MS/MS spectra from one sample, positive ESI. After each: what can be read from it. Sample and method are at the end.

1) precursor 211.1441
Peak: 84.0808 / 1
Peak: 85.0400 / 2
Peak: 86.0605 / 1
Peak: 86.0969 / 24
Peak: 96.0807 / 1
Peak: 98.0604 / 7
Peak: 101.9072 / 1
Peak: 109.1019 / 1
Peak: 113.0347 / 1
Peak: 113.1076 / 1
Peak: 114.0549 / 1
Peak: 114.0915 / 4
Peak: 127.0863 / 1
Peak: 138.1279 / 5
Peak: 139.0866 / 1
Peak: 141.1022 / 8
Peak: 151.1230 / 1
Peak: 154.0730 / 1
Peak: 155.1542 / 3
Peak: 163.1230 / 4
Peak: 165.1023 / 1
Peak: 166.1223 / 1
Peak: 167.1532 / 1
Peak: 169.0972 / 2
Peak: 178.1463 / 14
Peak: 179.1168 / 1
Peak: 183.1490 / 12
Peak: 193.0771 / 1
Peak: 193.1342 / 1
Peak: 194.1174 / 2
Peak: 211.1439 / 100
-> Peaks explained: 183.1490 C10H19N2O+, 141.1022 C7H13N2O+, 86.0969 C5H12N+. Likely formula C11H18N2O2 ([M+H]+, ion C11H19N2O2+). Confidence 0.99. Elutes at 1.9 min.

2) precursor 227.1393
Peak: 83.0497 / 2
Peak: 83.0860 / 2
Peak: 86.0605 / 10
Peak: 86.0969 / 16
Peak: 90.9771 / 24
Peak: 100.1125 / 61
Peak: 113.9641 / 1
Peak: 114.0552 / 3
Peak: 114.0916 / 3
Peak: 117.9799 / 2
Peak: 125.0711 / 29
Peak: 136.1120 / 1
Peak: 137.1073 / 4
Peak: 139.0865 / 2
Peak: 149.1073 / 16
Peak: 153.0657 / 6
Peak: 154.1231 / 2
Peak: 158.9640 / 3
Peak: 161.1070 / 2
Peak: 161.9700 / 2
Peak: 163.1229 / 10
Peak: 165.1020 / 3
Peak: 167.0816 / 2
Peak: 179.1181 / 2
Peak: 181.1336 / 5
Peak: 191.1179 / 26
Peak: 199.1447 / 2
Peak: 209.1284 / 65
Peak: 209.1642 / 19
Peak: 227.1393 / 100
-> Likely formula C11H18N2O3 ([M+H]+, ion C11H19N2O3+). Likely class: Carboxylic acids and derivatives. Confidence 0.96. Elutes at 2.7 min.

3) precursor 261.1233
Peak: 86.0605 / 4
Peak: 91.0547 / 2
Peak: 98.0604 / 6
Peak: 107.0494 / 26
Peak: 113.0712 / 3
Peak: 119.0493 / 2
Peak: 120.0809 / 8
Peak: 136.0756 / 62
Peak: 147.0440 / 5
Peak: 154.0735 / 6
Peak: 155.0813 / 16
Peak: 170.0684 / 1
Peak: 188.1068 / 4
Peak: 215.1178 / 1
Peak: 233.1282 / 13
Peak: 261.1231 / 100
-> [M+H]+ of C14H16N2O3. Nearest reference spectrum cyclo(tyrosyl-prolyl), O=C1C(Cc2ccc(O)cc2)N=C(O)C2CCCN12; the fit is partial, so an isomer is as likely. Belongs to Organic acids and derivatives > Carboxylic acids and derivatives. Elutes at 2.7 min.

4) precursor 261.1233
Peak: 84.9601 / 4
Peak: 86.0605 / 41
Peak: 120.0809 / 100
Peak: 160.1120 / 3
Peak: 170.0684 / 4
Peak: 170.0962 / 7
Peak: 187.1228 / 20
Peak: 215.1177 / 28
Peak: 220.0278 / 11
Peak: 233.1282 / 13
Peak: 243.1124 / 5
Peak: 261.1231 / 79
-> Main product ions: 215.1177 C13H15N2O+, 187.1228 C12H15N2+, 120.0809 C8H10N+, 86.0605 C4H8NO+. Level 3: C14H16N2O3 | [M+H]+ | cyclo(-L-Phe-D-6-Hyp) or isomer | O=C1C(Cc2ccccc2)NC(=O)C2(O)CCCN12. (Organic acids and derivatives / Carboxylic acids and derivatives). Elutes at 3.1 min.

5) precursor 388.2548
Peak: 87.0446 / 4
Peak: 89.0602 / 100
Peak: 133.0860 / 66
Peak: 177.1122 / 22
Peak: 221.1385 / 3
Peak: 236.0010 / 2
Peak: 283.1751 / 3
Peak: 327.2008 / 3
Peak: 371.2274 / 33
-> C16H34O9, seen as [M+NH4]+; assigned to Octaethylene glycol, OCCOCCOCCOCCOCCOCCOCCOCCO. Likely class: Organooxygen compounds. Confidence 0.91. Elutes at 3.1 min.
Candidates for C16H34O9 [M+NH4]+, with the chance of each: Octaethylene glycol, OCCOCCOCCOCCOCCOCCOCCOCCO (0.91); not listed (0.09)

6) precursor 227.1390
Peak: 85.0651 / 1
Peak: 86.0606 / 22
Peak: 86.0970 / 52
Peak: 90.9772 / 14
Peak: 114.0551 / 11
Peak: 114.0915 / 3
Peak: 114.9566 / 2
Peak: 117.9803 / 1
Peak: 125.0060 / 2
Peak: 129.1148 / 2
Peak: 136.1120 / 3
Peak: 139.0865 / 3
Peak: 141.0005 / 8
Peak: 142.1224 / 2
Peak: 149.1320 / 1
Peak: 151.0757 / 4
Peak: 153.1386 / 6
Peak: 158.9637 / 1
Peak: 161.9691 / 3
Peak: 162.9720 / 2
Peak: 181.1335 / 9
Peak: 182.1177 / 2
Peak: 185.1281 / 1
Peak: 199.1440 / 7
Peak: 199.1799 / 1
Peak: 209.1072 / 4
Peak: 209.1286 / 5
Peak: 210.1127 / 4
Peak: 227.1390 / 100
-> Fragment formulas: 114.0551 C5H8NO2+, 86.0970 C5H12N+, 86.0606 C4H8NO+. Likely formula C11H18N2O3 ([M+H]+, ion C11H19N2O3+). Likely class: Carboxylic acids and derivatives. Confidence 0.93. Elutes at 3.2 min.
Candidates for C11H18N2O3 [M+H]+, with the chance of each: CC(C)CC1NC(=O)C2C(O)CCN2C1=O (0.27); cyclo(L-Leu-L-4-Hyp), CC(C)CC1NC(=O)C2CC(O)CN2C1=O (0.12); cyclo(2-Hydroxy-Pro-Leu), CC(C)CC1NC(=O)C2(O)CCCN2C1=O (0.09); CCC(C)C1NC(=O)C2C(O)CCN2C1=O (0.06); CC(C)CC1N=C(O)C2CCC(O)N2C1=O (0.06); not listed (0.40)

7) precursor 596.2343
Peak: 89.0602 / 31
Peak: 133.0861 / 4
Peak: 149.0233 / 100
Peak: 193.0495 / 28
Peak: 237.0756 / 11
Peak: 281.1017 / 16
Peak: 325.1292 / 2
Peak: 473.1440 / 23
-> Fragment formulas: 281.1017 C14H17O6+, 193.0495 C10H9O4+, 149.0233 C8H5O3+, 89.0602 C4H9O2+. Likely formula C28H34O13 ([M+NH4]+, ion C28H38NO13+). Confidence 0.99. Elutes at 3.4 min.
Candidates for C28H34O13 [M+NH4]+, with the chance of each: O=C(OCCOCCO)c1ccccc1C(=O)OCCOCCOC(=O)c1ccccc1C(=O)OCCOCCO (0.16); not listed (0.84)

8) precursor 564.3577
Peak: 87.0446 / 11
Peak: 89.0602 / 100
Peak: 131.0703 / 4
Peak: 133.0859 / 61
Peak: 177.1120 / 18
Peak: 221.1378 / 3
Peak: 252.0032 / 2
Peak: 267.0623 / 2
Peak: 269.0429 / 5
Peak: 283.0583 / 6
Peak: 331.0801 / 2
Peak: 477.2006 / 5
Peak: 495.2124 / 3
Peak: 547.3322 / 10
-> Losses: H3N (ammonia) to 547.3322. Level 3: C24H50O13 | [M+NH4]+ | dodecaethylene glycol or isomer | OCCOCCOCCOCCOCCOCCOCCOCCOCCOCCOCCOCCO. Compound class: Organooxygen compounds. Elutes at 3.6 min.

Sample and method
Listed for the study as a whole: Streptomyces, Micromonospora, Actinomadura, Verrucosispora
MS platform: Q Exactive
Material: bacterial culture crude extract
Strain: PTE-003
Time: 7 days
Extract: ethyl acetate
Medium: medium A1
Method: Q Exactive, C18, positive mode
Dataset: Bacterial extracts from Spur Estremadura
